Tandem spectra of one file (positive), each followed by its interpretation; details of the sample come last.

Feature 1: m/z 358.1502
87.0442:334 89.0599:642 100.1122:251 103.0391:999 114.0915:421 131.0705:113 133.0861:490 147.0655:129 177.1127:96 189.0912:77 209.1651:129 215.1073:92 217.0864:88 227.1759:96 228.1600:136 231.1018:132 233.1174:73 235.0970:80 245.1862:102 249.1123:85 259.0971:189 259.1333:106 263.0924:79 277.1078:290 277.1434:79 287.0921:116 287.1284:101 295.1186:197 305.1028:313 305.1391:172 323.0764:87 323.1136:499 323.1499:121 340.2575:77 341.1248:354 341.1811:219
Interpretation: Composition C16H24NO8+; not identified further. Estimated probability 1.00. It comes off at 3.2 min.
Peak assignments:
  87.0442 C4H7O2+
  89.0599 C4H9O2+
  103.0391 C4H7O3+
  131.0705 C6H11O3+
  133.0861 C6H13O3+
  147.0655 C6H11O4+
  177.1127 C8H17O4+
  189.0912 C12H13O2+
  215.1073 C14H15O2+
  217.0864 C13H13O3+
  228.1600 C12H22NO3+
  231.1018 C14H15O3+
  233.1174 C14H17O3+
  235.0970 C13H15O4+
  249.1123 C14H17O4+
  259.0971 C15H15O4+ (loss of CH9NO4)
  263.0924 C14H15O5+ (loss of C2H9NO3)
  277.1078 C15H17O5+ (loss of CH7NO3)
  287.0921 C16H15O5+ (loss of H9NO3)
  295.1186 C15H19O6+ (loss of CH5NO2)
  305.1028 C16H17O6+ (loss of 2 H2O + NH3)
  323.1136 C16H19O7+ (loss of H2O + NH3)

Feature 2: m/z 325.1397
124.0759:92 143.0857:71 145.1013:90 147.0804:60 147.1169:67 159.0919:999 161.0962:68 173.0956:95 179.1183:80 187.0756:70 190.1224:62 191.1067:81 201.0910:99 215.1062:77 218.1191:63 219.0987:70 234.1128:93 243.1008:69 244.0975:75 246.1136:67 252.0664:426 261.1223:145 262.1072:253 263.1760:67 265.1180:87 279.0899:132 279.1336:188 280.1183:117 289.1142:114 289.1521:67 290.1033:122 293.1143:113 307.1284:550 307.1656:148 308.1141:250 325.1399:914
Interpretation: Composition C15H21N2O6+; not identified further. Estimated probability 0.97. It comes off at 3.2 min.
Peak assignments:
  124.0759 C7H10NO+
  143.0857 C11H11+
  145.1013 C11H13+
  147.0804 C10H11O+
  147.1169 C11H15+
  159.0919 C10H11N2+
  173.0956 C12H13O+
  179.1183 C10H15N2O+
  187.0756 C12H11O2+
  190.1224 C12H16NO+
  191.1067 C12H15O2+
  201.0910 C13H13O2+
  215.1062 C14H15O2+
  219.0987 C8H15N2O5+
  234.1128 C13H16NO3+ (loss of C2H5NO3)
  244.0975 C14H14NO3+ (loss of CH7NO3)
  246.1136 C14H16NO3+ (loss of CH5NO3)
  262.1072 C14H16NO4+ (loss of CH5NO2)
  265.1180 C13H17N2O4+ (loss of C2H4O2)
  279.1336 C14H19N2O4+ (loss of CH2O2)
  280.1183 C14H18NO5+ (loss of CH3NO)
  290.1033 C15H16NO5+ (loss of H2O + NH3)
  293.1143 C14H17N2O5+ (loss of CH4O)
  307.1284 C15H19N2O5+ (loss of H2O)
  308.1141 C15H18NO6+ (loss of NH3)
  325.1399 precursor

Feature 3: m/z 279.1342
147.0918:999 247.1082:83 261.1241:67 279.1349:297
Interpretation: Composition C14H19N2O4+; not identified further. Class: Nucleoside and nucleotide analogues. Estimated probability 1.00. It comes off at 3.2 min.
Peak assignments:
  147.0918 C9H11N2+
  247.1082 C13H15N2O3+ (loss of CH4O)
  261.1241 C14H17N2O3+ (loss of H2O)
  279.1349 precursor

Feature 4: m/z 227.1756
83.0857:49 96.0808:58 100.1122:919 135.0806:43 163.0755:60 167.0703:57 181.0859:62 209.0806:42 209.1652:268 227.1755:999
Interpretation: Best ion formula, uncertain: C12H23N2O2+. Estimated probability 0.86. It comes off at 3.2 min.
Peak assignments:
  83.0857 C6H11+
  96.0808 C6H10N+
  100.1122 C6H14N+
  135.0806 C9H11O+ (loss of C3H12N2O)
  209.1652 C12H21N2O+ (loss of H2O)
  227.1755 precursor

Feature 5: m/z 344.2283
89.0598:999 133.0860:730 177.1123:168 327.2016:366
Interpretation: Best structure, with high confidence: heptaethylene glycol, OCCOCCOCCOCCOCCOCCOCCO (C14H30O8, [M+NH4]+). Class: Organooxygen compounds. Estimated probability 0.96. It comes off at 3.3 min.
Possible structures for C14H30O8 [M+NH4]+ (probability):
  heptaethylene glycol, OCCOCCOCCOCCOCCOCCOCCO, p=0.96
  none of these, p=0.04
Peak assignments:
  89.0598 C4H9O2+ from *CCOCCO
  133.0860 C6H13O3+ from *CCOCCOCCO
  177.1123 C8H17O4+ from *CCOCCOCCOCCO
  327.2016 C14H31O8+ (loss of NH3)

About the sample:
Source given for the study: environmental samples
Mass spectrometer: Q Exactive
Study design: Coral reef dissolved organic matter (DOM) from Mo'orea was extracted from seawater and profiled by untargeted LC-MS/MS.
Method: Q Exactive LC-MS/MS, PPL extract
Material: seawater DOM (PPL extract)
Setting: coral reef, Mo'orea
Project: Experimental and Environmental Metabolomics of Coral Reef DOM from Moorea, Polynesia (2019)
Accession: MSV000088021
